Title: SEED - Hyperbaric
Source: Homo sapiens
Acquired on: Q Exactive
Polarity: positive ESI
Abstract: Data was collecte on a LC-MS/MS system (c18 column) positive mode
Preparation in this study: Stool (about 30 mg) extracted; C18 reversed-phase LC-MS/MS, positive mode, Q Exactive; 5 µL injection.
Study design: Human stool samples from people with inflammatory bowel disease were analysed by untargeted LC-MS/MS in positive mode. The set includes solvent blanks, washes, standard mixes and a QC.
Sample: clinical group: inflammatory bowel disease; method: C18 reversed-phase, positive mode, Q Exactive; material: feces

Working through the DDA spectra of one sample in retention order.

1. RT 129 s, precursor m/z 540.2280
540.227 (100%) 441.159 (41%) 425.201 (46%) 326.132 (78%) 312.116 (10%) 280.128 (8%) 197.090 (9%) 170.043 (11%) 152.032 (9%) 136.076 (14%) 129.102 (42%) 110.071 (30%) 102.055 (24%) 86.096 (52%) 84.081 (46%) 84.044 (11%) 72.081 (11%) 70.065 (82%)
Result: C21H35N5NaO10+; most likely C21H35N5O10 as [M+Na]+. No structure assigned. This ion alone may not settle the call.
Peak formulas, by exact mass: 70.065 = C4H8N+ | 72.081 = C4H10N+ | 84.044 = C4H6NO+ | 84.081 = C5H10N+ | 86.096 = C5H12N+ | 102.055 = C4H8NO2+ | 110.071 = C5H8N3+ | 129.102 = C6H13N2O+ | 136.076 = C8H10NO+ | 152.032 = C5H7NNaO3+ | 197.090 = C7H14N2NaO3+ | 425.201 = C17H30N4NaO7+ loss of C4H5NO3 | 441.159 = C16H26N4NaO9+ loss of C5H9NO | 540.227 = precursor

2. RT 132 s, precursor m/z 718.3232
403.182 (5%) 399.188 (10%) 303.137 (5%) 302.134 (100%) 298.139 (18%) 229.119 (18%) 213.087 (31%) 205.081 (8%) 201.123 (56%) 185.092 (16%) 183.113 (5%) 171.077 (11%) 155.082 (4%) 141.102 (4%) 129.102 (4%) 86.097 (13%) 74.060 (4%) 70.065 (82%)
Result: C29H48N7O14+; most likely C29H47N7O14 as [M+H]+. No structure assigned. Likely class: Polypeptides.
Structure candidates for C29H47N7O14 [M+H]+, most likely first: CC(C)CC(NC(=O)C(N)CC(=O)O)C(=O)NC(CO)C(=O)NC(C(=O)N1CCCC1C(=O)NC(CC(=O)O)C(=O)NC(C)C(=O)O)C(C)O (in silico): 0.14 | none of these: 0.86
Peak formulas, by exact mass: 70.065 = C4H8N+ | 86.097 = C5H12N+ | 129.102 = C6H13N2O+ | 155.082 = C7H11N2O2+ | 171.077 = C7H11N2O3+ | 183.113 = C9H15N2O2+ | 185.092 = C8H13N2O3+ | 201.123 = C9H17N2O3+ | 205.081 = C7H13N2O5+ | 213.087 = C9H13N2O4+ | 229.119 = C10H17N2O4+ | 298.139 = C13H20N3O5+ | 302.134 = C12H20N3O6+ | 399.188 = C17H27N4O7+

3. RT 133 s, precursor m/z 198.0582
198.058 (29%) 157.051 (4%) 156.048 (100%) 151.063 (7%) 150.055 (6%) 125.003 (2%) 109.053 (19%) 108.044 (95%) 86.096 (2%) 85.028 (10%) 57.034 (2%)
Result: The ion is C9H12NO2S+. Likely class: Phenols.
Peak formulas, by exact mass: 85.028 = C4H5O2+ loss of C5H7NS | 108.044 = C6H6NO+ loss of C3H6OS | 109.053 = C6H7NO+• | 150.055 = C8H8NO2+ loss of CH4S | 156.048 = C7H10NOS+ loss of C2H2O | 198.058 = precursor

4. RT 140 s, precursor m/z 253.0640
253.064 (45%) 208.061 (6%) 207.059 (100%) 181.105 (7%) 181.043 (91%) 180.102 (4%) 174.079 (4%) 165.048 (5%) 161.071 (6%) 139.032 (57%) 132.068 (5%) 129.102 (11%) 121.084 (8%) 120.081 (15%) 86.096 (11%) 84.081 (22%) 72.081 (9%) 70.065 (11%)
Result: C11H13N2O3S+; most likely C11H12N2O3S as [M+H]+. No structure assigned.
Structure candidates for C11H12N2O3S [M+H]+, most likely first: 2-hydroxy-N-(3-oxo-4H-1,4-benzothiazin-6-yl)propanamide, CC(O)C(=O)Nc1ccc2c(c1)NC(=O)CS2: 0.09 | 6-amino-4-(2-hydroxypropanoyl)-1,4-benzothiazin-3-one, CC(O)C(=O)N1C(=O)CSc2ccc(N)cc21: 0.06 | none of these: 0.85
Peak formulas, by exact mass: 70.065 = C4H8N+ loss of C7H5NO3S | 84.081 = C5H10N+ loss of C6H3NO3S | 120.081 = C8H10N+ loss of C3H3NO3S | 139.032 = C6H7N2S+ loss of C5H6O3 | 161.071 = C9H9N2O+ loss of C2H4O2S | 165.048 = C8H9N2S+ loss of C3H4O3 | 181.043 = C8H9N2OS+ loss of C3H4O2 | 207.059 = C10H11N2OS+ loss of CH2O2 | 253.064 = precursor

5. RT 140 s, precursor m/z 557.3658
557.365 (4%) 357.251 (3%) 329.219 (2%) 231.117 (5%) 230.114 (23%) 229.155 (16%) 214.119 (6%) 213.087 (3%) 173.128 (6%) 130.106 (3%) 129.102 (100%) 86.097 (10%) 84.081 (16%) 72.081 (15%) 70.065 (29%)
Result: The ion is C26H49N6O7+.
Peak formulas, by exact mass: 70.065 = C4H8N+ | 72.081 = C4H10N+ | 84.081 = C5H10N+ | 86.097 = C5H12N+ | 129.102 = C6H13N2O+ | 173.128 = C8H17N2O2+ | 214.119 = C9H16N3O3+ | 229.155 = C11H21N2O3+ | 230.114 = C9H16N3O4+ | 557.365 = precursor

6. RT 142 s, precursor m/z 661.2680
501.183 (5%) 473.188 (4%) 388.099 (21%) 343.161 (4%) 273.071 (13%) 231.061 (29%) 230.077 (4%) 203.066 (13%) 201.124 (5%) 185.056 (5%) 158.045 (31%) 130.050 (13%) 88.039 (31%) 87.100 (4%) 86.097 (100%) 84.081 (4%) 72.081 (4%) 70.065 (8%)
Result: C26H41N6O14+; most likely C26H40N6O14 as [M+H]+. No structure assigned. Likely class: Carboxylic acids and derivatives.
Structure candidates for C26H40N6O14 [M+H]+, most likely first: CCC(C)C(NC(=O)C(CC(=O)O)NC(=O)C(CC(=O)O)NC(=O)C(CC(=O)O)NC(C)=O)C(=O)NC(C)C(=O)NC(C)C(=O)O (in silico): 0.20 | none of these: 0.80
Peak formulas, by exact mass: 70.065 = C4H8N+ | 72.081 = C4H10N+ | 84.081 = C5H10N+ | 86.097 = C5H12N+ | 88.039 = C3H6NO2+ | 130.050 = C5H8NO3+ | 158.045 = C6H8NO4+ | 185.056 = C7H9N2O4+ | 201.124 = C9H17N2O3+ | 203.066 = C7H11N2O5+ | 230.077 = C8H12N3O5+ | 231.061 = C8H11N2O6+ | 273.071 = C10H13N2O7+ | 343.161 = C14H23N4O6+ | 388.099 = C14H18N3O10+ | 501.183 = C20H29N4O11+ loss of C6H12N2O3

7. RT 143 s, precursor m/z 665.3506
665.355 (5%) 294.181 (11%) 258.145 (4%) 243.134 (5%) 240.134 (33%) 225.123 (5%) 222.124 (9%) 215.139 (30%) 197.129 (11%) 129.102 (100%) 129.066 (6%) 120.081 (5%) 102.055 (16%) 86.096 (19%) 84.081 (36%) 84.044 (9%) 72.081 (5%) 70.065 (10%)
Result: The ion is C31H49N6O10+.
Peak formulas, by exact mass: 70.065 = C4H8N+ | 72.081 = C4H10N+ | 84.044 = C4H6NO+ | 84.081 = C5H10N+ | 86.096 = C5H12N+ | 102.055 = C4H8NO2+ | 120.081 = C8H10N+ | 129.066 = C5H9N2O2+ | 129.102 = C6H13N2O+ | 197.129 = C10H17N2O2+ | 215.139 = C10H19N2O3+ | 222.124 = C11H16N3O2+ | 225.123 = C11H17N2O3+ | 240.134 = C11H18N3O3+ | 258.145 = C11H20N3O4+ | 294.181 = C15H24N3O3+ | 665.355 = precursor

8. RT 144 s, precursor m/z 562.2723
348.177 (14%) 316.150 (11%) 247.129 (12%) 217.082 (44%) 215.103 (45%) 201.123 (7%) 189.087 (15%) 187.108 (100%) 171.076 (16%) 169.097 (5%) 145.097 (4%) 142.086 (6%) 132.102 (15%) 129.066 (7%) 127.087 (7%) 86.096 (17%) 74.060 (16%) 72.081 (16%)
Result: C23H40N5O11+; most likely C23H39N5O11 as [M+H]+. No structure assigned. Likely class: Carboxylic acids and derivatives.
Peak formulas, by exact mass: 72.081 = C4H10N+ | 74.060 = C3H8NO+ | 86.096 = C5H12N+ | 127.087 = C6H11N2O+ | 129.066 = C5H9N2O2+ | 132.102 = C6H14NO2+ | 142.086 = C7H12NO2+ | 145.097 = C6H13N2O2+ | 169.097 = C8H13N2O2+ | 171.076 = C7H11N2O3+ | 187.108 = C8H15N2O3+ | 189.087 = C7H13N2O4+ | 201.123 = C9H17N2O3+ | 215.103 = C9H15N2O4+ | 217.082 = C8H13N2O5+ | 247.129 = C10H19N2O5+ | 316.150 = C13H22N3O6+ | 348.177 = C14H26N3O7+

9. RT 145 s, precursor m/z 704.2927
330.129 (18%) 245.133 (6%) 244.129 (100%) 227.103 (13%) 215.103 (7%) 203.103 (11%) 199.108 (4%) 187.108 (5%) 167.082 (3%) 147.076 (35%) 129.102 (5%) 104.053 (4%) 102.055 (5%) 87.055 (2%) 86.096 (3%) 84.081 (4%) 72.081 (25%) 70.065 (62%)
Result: The ion is C28H46N7O12S+. Likely class: Carboxylic acids and derivatives.
Peak formulas, by exact mass: 70.065 = C4H8N+ | 72.081 = C4H10N+ | 102.055 = C4H8NO2+ | 129.102 = C6H13N2O+ | 147.076 = C5H11N2O3+ | 187.108 = C8H15N2O3+ | 199.108 = C9H15N2O3+ | 203.103 = C8H15N2O4+ | 215.103 = C9H15N2O4+ | 227.103 = C10H15N2O4+ | 244.129 = C10H18N3O4+ | 330.129 = C13H20N3O7+

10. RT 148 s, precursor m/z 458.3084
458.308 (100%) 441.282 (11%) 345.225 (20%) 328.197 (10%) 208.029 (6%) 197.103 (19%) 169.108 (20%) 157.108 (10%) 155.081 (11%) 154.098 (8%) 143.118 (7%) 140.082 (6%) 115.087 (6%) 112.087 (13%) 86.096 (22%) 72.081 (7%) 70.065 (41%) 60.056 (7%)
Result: C20H40N7O5+; most likely C20H39N7O5 as [M+H]+. No structure assigned.
Peak formulas, by exact mass: 70.065 = C4H8N+ | 72.081 = C4H10N+ | 86.096 = C5H12N+ | 112.087 = C5H10N3+ | 115.087 = C5H11N2O+ | 140.082 = C6H10N3O+ | 143.118 = C7H15N2O+ | 154.098 = C7H12N3O+ | 155.081 = C7H11N2O2+ | 157.108 = C6H13N4O+ | 169.108 = C7H13N4O+ | 197.103 = C8H13N4O2+ | 328.197 = C14H26N5O4+ loss of C6H14N2O | 345.225 = C14H29N6O4+ loss of C6H11NO | 441.282 = C20H37N6O5+ loss of NH3 | 458.308 = precursor

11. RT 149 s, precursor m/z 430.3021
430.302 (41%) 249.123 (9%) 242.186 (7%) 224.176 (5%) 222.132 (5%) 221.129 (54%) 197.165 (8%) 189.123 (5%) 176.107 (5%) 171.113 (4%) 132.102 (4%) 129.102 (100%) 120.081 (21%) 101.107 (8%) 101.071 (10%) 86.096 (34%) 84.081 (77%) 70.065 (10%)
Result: C20H40N5O5+; most likely C20H39N5O5 as [M+H]+. No structure assigned.
Peak formulas, by exact mass: 70.065 = C4H8N+ | 84.081 = C5H10N+ | 86.096 = C5H12N+ | 101.071 = C4H9N2O+ | 101.107 = C5H13N2+ | 120.081 = C8H10N+ | 129.102 = C6H13N2O+ | 132.102 = C6H14NO2+ | 171.113 = C8H15N2O2+ | 176.107 = C11H14NO+ | 189.123 = C8H17N2O3+ | 197.165 = C11H21N2O+ | 221.129 = C12H17N2O2+ | 224.176 = C12H22N3O+ | 242.186 = C12H24N3O2+ loss of C8H16N2O3 | 430.302 = precursor

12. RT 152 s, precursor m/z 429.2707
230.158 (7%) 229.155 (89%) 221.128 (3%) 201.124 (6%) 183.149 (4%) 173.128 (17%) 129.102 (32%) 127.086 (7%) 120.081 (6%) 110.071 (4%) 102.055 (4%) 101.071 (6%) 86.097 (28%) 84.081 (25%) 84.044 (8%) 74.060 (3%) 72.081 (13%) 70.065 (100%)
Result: C20H37N4O6+; most likely C20H36N4O6 as [M+H]+. No structure assigned.
Structure candidates for C20H36N4O6 [M+H]+, most likely first: CCC(C)C(NC(=O)C1CCCN1C(=O)C(NC(=O)C(N)C(C)O)C(C)C)C(=O)O (in silico): 0.09 | CC(C)CC(NC(=O)C1CCCN1C(=O)C(NC(=O)C(N)C(C)O)C(C)C)C(=O)O (in silico): 0.03 | none of these: 0.88
Peak formulas, by exact mass: 70.065 = C4H8N+ | 72.081 = C4H10N+ | 84.044 = C4H6NO+ | 84.081 = C5H10N+ | 86.097 = C5H12N+ | 101.071 = C4H9N2O+ | 120.081 = C8H10N+ | 127.086 = C6H11N2O+ | 129.102 = C6H13N2O+ | 173.128 = C8H17N2O2+ | 201.124 = C9H17N2O3+ | 229.155 = C11H21N2O3+

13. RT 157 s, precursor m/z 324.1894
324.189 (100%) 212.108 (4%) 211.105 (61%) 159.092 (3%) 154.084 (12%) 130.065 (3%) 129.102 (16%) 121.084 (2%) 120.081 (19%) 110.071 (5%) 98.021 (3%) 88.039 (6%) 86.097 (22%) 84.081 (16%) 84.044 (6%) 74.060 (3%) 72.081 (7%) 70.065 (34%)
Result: C14H27N3NaO4+; most likely C14H27N3O4 as [M+Na]+. No structure assigned.
Peak formulas, by exact mass: 70.065 = C4H8N+ | 72.081 = C4H10N+ | 74.060 = C3H8NO+ | 84.044 = C4H6NO+ | 84.081 = C5H10N+ | 86.097 = C5H12N+ | 88.039 = C3H6NO2+ | 98.021 = C2H5NNaO2+ | 110.071 = C5H8N3+ | 120.081 = C8H10N+ | 129.102 = C6H13N2O+ loss of C8H14NNaO3 | 130.065 = C9H8N+ loss of C5H19N2NaO4 | 154.084 = C6H13NNaO2+ loss of C8H14N2O2 | 159.092 = C10H11N2+ loss of C4H16NNaO4 | 211.105 = C8H16N2NaO3+ loss of C6H11NO | 324.189 = precursor

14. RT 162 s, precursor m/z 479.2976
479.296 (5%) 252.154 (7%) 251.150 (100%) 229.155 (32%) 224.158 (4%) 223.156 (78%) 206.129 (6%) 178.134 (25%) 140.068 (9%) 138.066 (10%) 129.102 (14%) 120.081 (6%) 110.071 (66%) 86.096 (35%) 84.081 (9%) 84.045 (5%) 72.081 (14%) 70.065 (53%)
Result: The ion is C23H39N6O5+. Likely class: Polypeptides.
Peak formulas, by exact mass: 70.065 = C4H8N+ | 72.081 = C4H10N+ | 84.045 = C4H6NO+ | 84.081 = C5H10N+ | 86.096 = C5H12N+ | 110.071 = C5H8N3+ | 120.081 = C8H10N+ | 129.102 = C6H13N2O+ | 138.066 = C6H8N3O+ | 178.134 = C10H16N3+ | 206.129 = C11H16N3O+ | 223.156 = C11H19N4O+ | 229.155 = C11H21N2O3+ | 251.150 = C12H19N4O2+ | 479.296 = precursor

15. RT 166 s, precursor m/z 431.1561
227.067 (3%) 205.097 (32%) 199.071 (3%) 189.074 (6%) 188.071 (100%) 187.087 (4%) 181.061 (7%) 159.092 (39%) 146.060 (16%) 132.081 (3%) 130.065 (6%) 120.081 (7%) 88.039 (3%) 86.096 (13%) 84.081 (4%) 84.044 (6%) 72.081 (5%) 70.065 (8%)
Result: C20H23N4O7+; most likely C20H22N4O7 as [M+H]+. No structure assigned. Likely class: Carboxylic acids and derivatives.
Structure candidates, most likely first: O=C(O)CC(NC(=O)C1CCC(=O)N1)C(=O)NC(Cc1c[nH]c2ccccc12)C(=O)O as [M+H]+ (in silico): 0.18 | NC(CCC(=O)O)C(=O)NC(CC(=O)O)C(=O)NC(Cc1c[nH]c2ccccc12)C(=O)O as [M+H-H2O]+: 0.06 | none of these: 0.76
Peak formulas, by exact mass: 70.065 = C4H8N+ | 72.081 = C4H10N+ | 84.044 = C4H6NO+ | 86.096 = C5H12N+ | 120.081 = C8H10N+ | 130.065 = C9H8N+ | 146.060 = C9H8NO+ | 159.092 = C10H11N2+ | 181.061 = C8H9N2O3+ | 187.087 = C11H11N2O+ | 188.071 = C11H10NO2+ | 205.097 = C11H13N2O2+

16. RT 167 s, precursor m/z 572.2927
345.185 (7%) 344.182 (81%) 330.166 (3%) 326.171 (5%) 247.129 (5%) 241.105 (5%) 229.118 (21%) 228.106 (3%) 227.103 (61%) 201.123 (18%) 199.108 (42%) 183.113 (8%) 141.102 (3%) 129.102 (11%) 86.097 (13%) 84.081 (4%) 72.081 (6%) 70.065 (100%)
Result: C25H42N5O10+; most likely C25H41N5O10 as [M+H]+. No structure assigned. Likely class: Polypeptides.
Peak formulas, by exact mass: 70.065 = C4H8N+ | 72.081 = C4H10N+ | 84.081 = C5H10N+ | 86.097 = C5H12N+ | 129.102 = C6H13N2O+ | 183.113 = C9H15N2O2+ | 199.108 = C9H15N2O3+ | 201.123 = C9H17N2O3+ | 227.103 = C10H15N2O4+ | 229.118 = C10H17N2O4+ | 247.129 = C10H19N2O5+ | 326.171 = C15H24N3O5+ | 344.182 = C15H26N3O6+

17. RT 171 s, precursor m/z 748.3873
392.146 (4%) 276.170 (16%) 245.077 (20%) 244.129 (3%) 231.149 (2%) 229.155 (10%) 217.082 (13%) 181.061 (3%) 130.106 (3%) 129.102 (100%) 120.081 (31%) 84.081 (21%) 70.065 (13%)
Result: The ion is C35H54N7O11+.
Peak formulas, by exact mass: 70.065 = C4H8N+ | 84.081 = C5H10N+ | 120.081 = C8H10N+ | 129.102 = C6H13N2O+ | 217.082 = C8H13N2O5+ | 229.155 = C11H21N2O3+ | 245.077 = C9H13N2O6+ | 276.170 = C15H22N3O2+

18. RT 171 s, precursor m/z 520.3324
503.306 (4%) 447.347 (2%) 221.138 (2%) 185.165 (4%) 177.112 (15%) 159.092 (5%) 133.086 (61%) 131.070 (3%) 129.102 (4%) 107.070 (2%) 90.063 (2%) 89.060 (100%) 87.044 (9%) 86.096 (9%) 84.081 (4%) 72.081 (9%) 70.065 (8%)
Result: The ion is C22H50NO12+. Likely class: Organooxygen compounds.
Peak formulas, by exact mass: 87.044 = C4H7O2+ | 89.060 = C4H9O2+ | 133.086 = C6H13O3+ | 177.112 = C8H17O4+ | 503.306 = C22H47O12+ loss of NH3

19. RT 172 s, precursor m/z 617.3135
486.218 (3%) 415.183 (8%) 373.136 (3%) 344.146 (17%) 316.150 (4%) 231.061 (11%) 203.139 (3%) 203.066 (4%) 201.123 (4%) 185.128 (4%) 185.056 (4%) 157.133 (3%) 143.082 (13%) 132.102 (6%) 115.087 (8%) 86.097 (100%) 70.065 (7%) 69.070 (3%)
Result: C26H45N6O11+; most likely C26H44N6O11 as [M+H]+. No structure assigned.
Peak formulas, by exact mass: 70.065 = C4H8N+ | 86.097 = C5H12N+ | 115.087 = C5H11N2O+ | 132.102 = C6H14NO2+ | 143.082 = C6H11N2O2+ | 185.056 = C7H9N2O4+ | 185.128 = C9H17N2O2+ | 201.123 = C9H17N2O3+ | 203.066 = C7H11N2O5+ | 231.061 = C8H11N2O6+ | 316.150 = C13H22N3O6+ | 344.146 = C14H22N3O7+ | 415.183 = C17H27N4O8+

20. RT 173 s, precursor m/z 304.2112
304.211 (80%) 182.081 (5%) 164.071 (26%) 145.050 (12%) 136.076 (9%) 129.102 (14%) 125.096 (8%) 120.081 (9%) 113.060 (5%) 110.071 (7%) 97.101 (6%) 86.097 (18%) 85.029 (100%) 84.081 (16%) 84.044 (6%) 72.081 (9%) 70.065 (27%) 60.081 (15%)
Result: Lipid: CAR 8:0;O (C15H29NO5, [M+H]+). The places of the oxygens and of any double bond are not determined.
Peak formulas, by exact mass: 60.081 = C3H10N+ | 70.065 = C4H8N+ | 72.081 = C4H10N+ | 84.044 = C4H6NO+ | 84.081 = C5H10N+ | 85.029 = C4H5O2+ | 86.097 = C5H12N+ | 97.101 = C7H13+ | 113.060 = C6H9O2+ loss of C9H21NO3 | 120.081 = C8H10N+ loss of C7H20O5 | 125.096 = C8H13O+ loss of C7H17NO4 | 136.076 = C8H10NO+ loss of C7H20O4 | 145.050 = C6H9O4+ loss of C9H21NO | 164.071 = C9H10NO2+ loss of C6H20O3 | 304.211 = precursor
